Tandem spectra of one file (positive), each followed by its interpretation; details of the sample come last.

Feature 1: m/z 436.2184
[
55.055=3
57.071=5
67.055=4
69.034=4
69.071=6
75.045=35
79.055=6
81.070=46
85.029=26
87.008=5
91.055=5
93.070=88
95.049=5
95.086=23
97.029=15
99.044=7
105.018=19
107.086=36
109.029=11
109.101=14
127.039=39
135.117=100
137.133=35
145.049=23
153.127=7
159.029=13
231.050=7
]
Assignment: C19H34NO10+; most likely C19H30O10 as [M+NH4]+. No structure assigned. It comes off at 333 s.
Peak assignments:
m/z 231.050 C9H11O7+
m/z 159.029 C6H7O5+
m/z 153.127 C10H17O+
m/z 145.049 C6H9O4+
m/z 137.133 C10H17+
m/z 135.117 C10H15+
m/z 127.039 C6H7O3+
m/z 109.101 C8H13+
m/z 109.029 C6H5O2+
m/z 107.086 C8H11+
m/z 105.018 C3H5O4+
m/z 99.044 C5H7O2+
m/z 97.029 C5H5O2+
m/z 95.086 C7H11+
m/z 95.049 C6H7O+
m/z 93.070 C7H9+
m/z 91.055 C7H7+
m/z 87.008 C3H3O3+
m/z 85.029 C4H5O2+
m/z 81.070 C6H9+
m/z 79.055 C6H7+
m/z 75.045 C3H7O2+
m/z 69.071 C5H9+
m/z 67.055 C5H7+
m/z 57.071 C4H9+
Chance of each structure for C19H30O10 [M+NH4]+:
0.11 CC(C)C1=CC(OC2OC(COC(=O)CC(=O)O)C(O)C(O)C2O)C(C)(O)CC1
0.04 CC(C)C1=C(OC2OC(COC(=O)CC(=O)O)C(O)C(O)C2O)CC(C)(O)CC1
0.85 not listed

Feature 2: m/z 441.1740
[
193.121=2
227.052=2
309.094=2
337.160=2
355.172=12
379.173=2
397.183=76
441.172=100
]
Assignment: C19H30NaO10+; most likely C19H30O10 as [M+Na]+. No structure assigned. It comes off at 333 s.
Peak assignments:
m/z 441.172 C19H30NaO10+ (precursor)
m/z 397.183 C18H30NaO8+ loss of CO2
m/z 355.172 C16H28NaO7+ loss of C3H2O3

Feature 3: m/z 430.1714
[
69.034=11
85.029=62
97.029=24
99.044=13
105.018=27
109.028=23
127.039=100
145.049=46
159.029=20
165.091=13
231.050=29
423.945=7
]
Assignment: C19H28NO10+; most likely C19H24O10 as [M+NH4]+. No structure assigned. It comes off at 334 s.
Peak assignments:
m/z 231.050 C9H11O7+ loss of C10H17NO3
m/z 165.091 C10H13O2+
m/z 159.029 C6H7O5+
m/z 145.049 C6H9O4+
m/z 127.039 C6H7O3+
m/z 109.028 C6H5O2+
m/z 105.018 C3H5O4+
m/z 99.044 C5H7O2+
m/z 97.029 C5H5O2+
m/z 85.029 C4H5O2+
m/z 69.034 C4H5O+
Chance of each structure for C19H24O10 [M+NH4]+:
0.26 C=CCc1ccc(OC2OC(COC(=O)CC(=O)O)C(O)C(O)C2O)c(OC)c1
0.74 not listed

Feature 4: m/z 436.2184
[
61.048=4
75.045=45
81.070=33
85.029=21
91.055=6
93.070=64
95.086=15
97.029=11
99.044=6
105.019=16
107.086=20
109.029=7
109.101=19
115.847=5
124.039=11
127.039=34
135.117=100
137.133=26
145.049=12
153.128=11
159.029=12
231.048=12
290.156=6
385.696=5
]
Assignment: C19H34NO10+; most likely C19H30O10 as [M+NH4]+. No structure assigned. It comes off at 334 s.
Peak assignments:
m/z 159.029 C6H7O5+
m/z 153.128 C10H17O+
m/z 145.049 C6H9O4+
m/z 137.133 C10H17+
m/z 135.117 C10H15+
m/z 127.039 C6H7O3+
m/z 109.101 C8H13+
m/z 109.029 C6H5O2+
m/z 107.086 C8H11+
m/z 105.019 C3H5O4+
m/z 99.044 C5H7O2+
m/z 97.029 C5H5O2+
m/z 95.086 C7H11+
m/z 93.070 C7H9+
m/z 91.055 C7H7+
m/z 85.029 C4H5O2+
m/z 81.070 C6H9+
m/z 75.045 C3H7O2+
Chance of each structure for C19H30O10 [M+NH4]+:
0.10 CC(C)C1=CC(OC2OC(COC(=O)CC(=O)O)C(O)C(O)C2O)C(C)(O)CC1
0.04 CC(C)C1=C(OC2OC(COC(=O)CC(=O)O)C(O)C(O)C2O)CC(C)(O)CC1
0.86 not listed

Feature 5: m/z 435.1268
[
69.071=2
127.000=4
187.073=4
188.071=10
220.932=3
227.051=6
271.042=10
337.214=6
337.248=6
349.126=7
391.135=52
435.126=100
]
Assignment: C19H24NaO10+; most likely C19H24O10 as [M+Na]+. No structure assigned. It comes off at 335 s.
Peak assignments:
m/z 435.126 C19H24NaO10+ (precursor)
m/z 391.135 C18H24NaO8+ loss of CO2
m/z 349.126 C16H22NaO7+ loss of C3H2O3
m/z 271.042 C9H12NaO8+ loss of C10H12O2
m/z 187.073 C10H12NaO2+
m/z 127.000 C3H4NaO4+
m/z 69.071 C5H9+
Chance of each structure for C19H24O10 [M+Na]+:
0.45 C=CCc1ccc(OC2OC(COC(=O)CC(=O)O)C(O)C(O)C2O)c(OC)c1
0.55 not listed

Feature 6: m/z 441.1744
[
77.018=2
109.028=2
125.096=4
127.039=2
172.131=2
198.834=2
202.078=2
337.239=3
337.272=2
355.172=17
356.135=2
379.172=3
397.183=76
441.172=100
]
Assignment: C19H30NaO10+; most likely C19H30O10 as [M+Na]+. No structure assigned. It comes off at 336 s.
Peak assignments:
m/z 441.172 C19H30NaO10+ (precursor)
m/z 397.183 C18H30NaO8+ loss of CO2
m/z 355.172 C16H28NaO7+ loss of C3H2O3
m/z 125.096 C8H13O+

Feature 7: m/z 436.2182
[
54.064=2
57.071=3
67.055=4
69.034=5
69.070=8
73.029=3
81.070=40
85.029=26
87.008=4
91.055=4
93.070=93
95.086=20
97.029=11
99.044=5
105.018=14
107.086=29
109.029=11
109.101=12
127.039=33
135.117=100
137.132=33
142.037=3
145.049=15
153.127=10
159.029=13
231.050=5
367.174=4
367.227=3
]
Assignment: C19H34NO10+; most likely C19H30O10 as [M+NH4]+. No structure assigned. It comes off at 336 s.
Peak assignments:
m/z 231.050 C9H11O7+
m/z 159.029 C6H7O5+
m/z 153.127 C10H17O+
m/z 145.049 C6H9O4+
m/z 137.132 C10H17+
m/z 135.117 C10H15+
m/z 127.039 C6H7O3+
m/z 109.101 C8H13+
m/z 109.029 C6H5O2+
m/z 107.086 C8H11+
m/z 105.018 C3H5O4+
m/z 99.044 C5H7O2+
m/z 97.029 C5H5O2+
m/z 95.086 C7H11+
m/z 93.070 C7H9+
m/z 87.008 C3H3O3+
m/z 85.029 C4H5O2+
m/z 81.070 C6H9+
m/z 69.070 C5H9+
m/z 69.034 C4H5O+
m/z 67.055 C5H7+
Chance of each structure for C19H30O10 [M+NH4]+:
0.11 CC(C)C1=CC(OC2OC(COC(=O)CC(=O)O)C(O)C(O)C2O)C(C)(O)CC1
0.04 CC(C)C1=C(OC2OC(COC(=O)CC(=O)O)C(O)C(O)C2O)CC(C)(O)CC1
0.85 not listed

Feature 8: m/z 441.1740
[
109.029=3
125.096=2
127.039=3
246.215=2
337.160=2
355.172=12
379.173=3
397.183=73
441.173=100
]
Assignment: C19H30NaO10+; most likely C19H30O10 as [M+Na]+. No structure assigned. It comes off at 336 s.
Peak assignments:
m/z 441.173 C19H30NaO10+ (precursor)
m/z 397.183 C18H30NaO8+ loss of CO2
m/z 379.173 C18H28NaO7+ loss of CH2O3
m/z 355.172 C16H28NaO7+ loss of C3H2O3
m/z 127.039 C6H7O3+

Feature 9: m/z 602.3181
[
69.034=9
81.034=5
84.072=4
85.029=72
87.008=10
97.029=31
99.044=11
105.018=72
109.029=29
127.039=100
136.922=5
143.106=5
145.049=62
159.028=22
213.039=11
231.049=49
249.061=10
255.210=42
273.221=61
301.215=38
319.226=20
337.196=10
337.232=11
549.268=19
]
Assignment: C29H48NO12+; most likely C29H44O12 as [M+NH4]+. No structure assigned. It comes off at 337 s.
Peak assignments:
m/z 549.268 C29H41O10+ loss of 2 H2O + NH3
m/z 319.226 C20H31O3+
m/z 301.215 C20H29O2+
m/z 273.221 C19H29O+
m/z 255.210 C19H27+
m/z 249.061 C9H13O8+
m/z 213.039 C9H9O6+
m/z 159.028 C6H7O5+
m/z 145.049 C6H9O4+
m/z 143.106 C8H15O2+
m/z 127.039 C6H7O3+
m/z 109.029 C6H5O2+
m/z 105.018 C3H5O4+
m/z 99.044 C5H7O2+
m/z 97.029 C5H5O2+
m/z 87.008 C3H3O3+
m/z 85.029 C4H5O2+
m/z 81.034 C5H5O+
m/z 69.034 C4H5O+

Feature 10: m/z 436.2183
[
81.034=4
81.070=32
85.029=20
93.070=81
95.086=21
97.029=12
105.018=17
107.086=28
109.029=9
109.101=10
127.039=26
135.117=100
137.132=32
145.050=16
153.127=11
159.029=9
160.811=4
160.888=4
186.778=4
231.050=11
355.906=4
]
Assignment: C19H34NO10+; most likely C19H30O10 as [M+NH4]+. No structure assigned. It comes off at 337 s.
Peak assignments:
m/z 231.050 C9H11O7+
m/z 159.029 C6H7O5+
m/z 153.127 C10H17O+
m/z 145.050 C6H9O4+
m/z 137.132 C10H17+
m/z 135.117 C10H15+
m/z 127.039 C6H7O3+
m/z 109.101 C8H13+
m/z 109.029 C6H5O2+
m/z 107.086 C8H11+
m/z 105.018 C3H5O4+
m/z 97.029 C5H5O2+
m/z 95.086 C7H11+
m/z 93.070 C7H9+
m/z 85.029 C4H5O2+
m/z 81.070 C6H9+
m/z 81.034 C5H5O+
Chance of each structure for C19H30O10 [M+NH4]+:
0.11 CC(C)C1=CC(OC2OC(COC(=O)CC(=O)O)C(O)C(O)C2O)C(C)(O)CC1
0.04 CC(C)C1=C(OC2OC(COC(=O)CC(=O)O)C(O)C(O)C2O)CC(C)(O)CC1
0.85 not listed

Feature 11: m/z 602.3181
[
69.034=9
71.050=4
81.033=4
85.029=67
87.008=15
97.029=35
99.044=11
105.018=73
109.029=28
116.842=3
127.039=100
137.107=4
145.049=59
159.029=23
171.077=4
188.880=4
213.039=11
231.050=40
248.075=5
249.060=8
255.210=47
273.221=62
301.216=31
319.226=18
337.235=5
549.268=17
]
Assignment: C29H48NO12+; most likely C29H44O12 as [M+NH4]+. No structure assigned. It comes off at 337 s.
Peak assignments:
m/z 549.268 C29H41O10+ loss of 2 H2O + NH3
m/z 319.226 C20H31O3+
m/z 301.216 C20H29O2+
m/z 273.221 C19H29O+
m/z 255.210 C19H27+
m/z 249.060 C9H13O8+
m/z 248.075 C9H14NO7+
m/z 231.050 C9H11O7+
m/z 213.039 C9H9O6+
m/z 159.029 C6H7O5+
m/z 145.049 C6H9O4+
m/z 127.039 C6H7O3+
m/z 109.029 C6H5O2+
m/z 105.018 C3H5O4+
m/z 99.044 C5H7O2+
m/z 97.029 C5H5O2+
m/z 87.008 C3H3O3+
m/z 85.029 C4H5O2+
m/z 71.050 C4H7O+
m/z 69.034 C4H5O+

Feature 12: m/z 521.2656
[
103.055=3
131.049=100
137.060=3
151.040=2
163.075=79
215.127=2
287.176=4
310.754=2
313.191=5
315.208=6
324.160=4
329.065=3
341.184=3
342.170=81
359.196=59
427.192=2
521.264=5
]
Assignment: No confident match or formula. It comes off at 337 s.

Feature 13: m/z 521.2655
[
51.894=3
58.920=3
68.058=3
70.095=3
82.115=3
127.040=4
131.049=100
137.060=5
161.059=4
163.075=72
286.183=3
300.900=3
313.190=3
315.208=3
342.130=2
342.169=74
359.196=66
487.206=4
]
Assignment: Unknown. It comes off at 338 s.

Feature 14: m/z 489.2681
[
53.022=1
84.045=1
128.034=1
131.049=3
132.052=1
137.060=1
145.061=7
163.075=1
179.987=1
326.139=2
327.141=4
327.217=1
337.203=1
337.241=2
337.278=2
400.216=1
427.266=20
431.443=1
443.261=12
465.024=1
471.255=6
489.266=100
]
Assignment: Unknown. It comes off at 339 s.

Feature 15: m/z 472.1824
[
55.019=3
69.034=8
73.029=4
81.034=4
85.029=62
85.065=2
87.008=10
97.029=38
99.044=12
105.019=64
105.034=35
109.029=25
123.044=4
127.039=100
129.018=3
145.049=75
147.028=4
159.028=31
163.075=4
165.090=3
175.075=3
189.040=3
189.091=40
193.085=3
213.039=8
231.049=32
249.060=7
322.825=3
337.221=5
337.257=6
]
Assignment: C21H30NO11+; most likely C21H26O11 as [M+NH4]+. No structure assigned. It comes off at 341 s.
Peak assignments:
m/z 249.060 C9H13O8+
m/z 231.049 C9H11O7+
m/z 213.039 C9H9O6+
m/z 189.091 C12H13O2+
m/z 163.075 C10H11O2+
m/z 159.028 C6H7O5+
m/z 147.028 C5H7O5+
m/z 145.049 C6H9O4+
m/z 127.039 C6H7O3+
m/z 123.044 C7H7O2+
m/z 109.029 C6H5O2+
m/z 105.034 C7H5O+
m/z 105.019 C3H5O4+
m/z 99.044 C5H7O2+
m/z 97.029 C5H5O2+
m/z 87.008 C3H3O3+
m/z 85.029 C4H5O2+
m/z 73.029 C3H5O2+
m/z 69.034 C4H5O+

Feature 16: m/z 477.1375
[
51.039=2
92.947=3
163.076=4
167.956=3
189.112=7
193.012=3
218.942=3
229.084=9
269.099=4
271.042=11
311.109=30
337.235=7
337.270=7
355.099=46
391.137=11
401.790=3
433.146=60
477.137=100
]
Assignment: C21H26NaO11+; most likely C21H26O11 as [M+Na]+. No structure assigned. It comes off at 341 s.
Peak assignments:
m/z 477.137 C21H26NaO11+ (precursor)
m/z 433.146 C20H26NaO9+ loss of CO2
m/z 391.137 C18H24NaO8+ loss of C3H2O3
m/z 355.099 C14H20NaO9+ loss of C7H6O2
m/z 311.109 C13H20NaO7+ loss of C8H6O4
m/z 271.042 C9H12NaO8+
m/z 269.099 C11H18NaO6+
m/z 229.084 C12H14NaO3+
m/z 189.112 C9H17O4+
m/z 163.076 C10H11O2+
Chance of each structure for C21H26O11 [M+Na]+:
0.15 CC(=CCOC(=O)c1ccccc1)COC1OC(COC(=O)CC(=O)O)C(O)C(O)C1O (in silico)
0.85 not listed

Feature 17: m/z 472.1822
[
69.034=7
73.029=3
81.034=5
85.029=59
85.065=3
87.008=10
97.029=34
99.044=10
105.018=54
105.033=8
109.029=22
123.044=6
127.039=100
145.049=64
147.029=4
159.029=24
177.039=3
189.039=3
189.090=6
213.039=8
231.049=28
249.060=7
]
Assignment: C21H30NO11+; most likely C21H26O11 as [M+NH4]+. No structure assigned. It comes off at 342 s.
Peak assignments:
m/z 249.060 C9H13O8+
m/z 231.049 C9H11O7+
m/z 213.039 C9H9O6+
m/z 189.090 C12H13O2+
m/z 159.029 C6H7O5+
m/z 147.029 C5H7O5+
m/z 145.049 C6H9O4+
m/z 127.039 C6H7O3+
m/z 123.044 C7H7O2+
m/z 109.029 C6H5O2+
m/z 105.033 C7H5O+
m/z 105.018 C3H5O4+
m/z 99.044 C5H7O2+
m/z 97.029 C5H5O2+
m/z 87.008 C3H3O3+
m/z 85.029 C4H5O2+
m/z 81.034 C5H5O+
m/z 69.034 C4H5O+

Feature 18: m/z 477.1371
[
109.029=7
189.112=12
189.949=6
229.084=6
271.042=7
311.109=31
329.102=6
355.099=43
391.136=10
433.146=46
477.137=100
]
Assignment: C21H26NaO11+; most likely C21H26O11 as [M+Na]+. No structure assigned. It comes off at 342 s.
Peak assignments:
m/z 477.137 C21H26NaO11+ (precursor)
m/z 433.146 C20H26NaO9+ loss of CO2
m/z 391.136 C18H24NaO8+ loss of C3H2O3
m/z 355.099 C14H20NaO9+ loss of C7H6O2
m/z 329.102 C18H17O6+ loss of C3H9NaO5
m/z 311.109 C13H20NaO7+ loss of C8H6O4
m/z 271.042 C9H12NaO8+
m/z 229.084 C12H14NaO3+
m/z 189.112 C9H17O4+
m/z 109.029 C6H5O2+
Chance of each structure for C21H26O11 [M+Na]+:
0.15 CC(=CCOC(=O)c1ccccc1)COC1OC(COC(=O)CC(=O)O)C(O)C(O)C1O (in silico)
0.85 not listed

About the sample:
Organism: Alpinia officinarum
MS platform: Orbitrap Fusion
Sample: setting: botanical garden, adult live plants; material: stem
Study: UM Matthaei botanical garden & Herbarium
Tags: Plant peptides
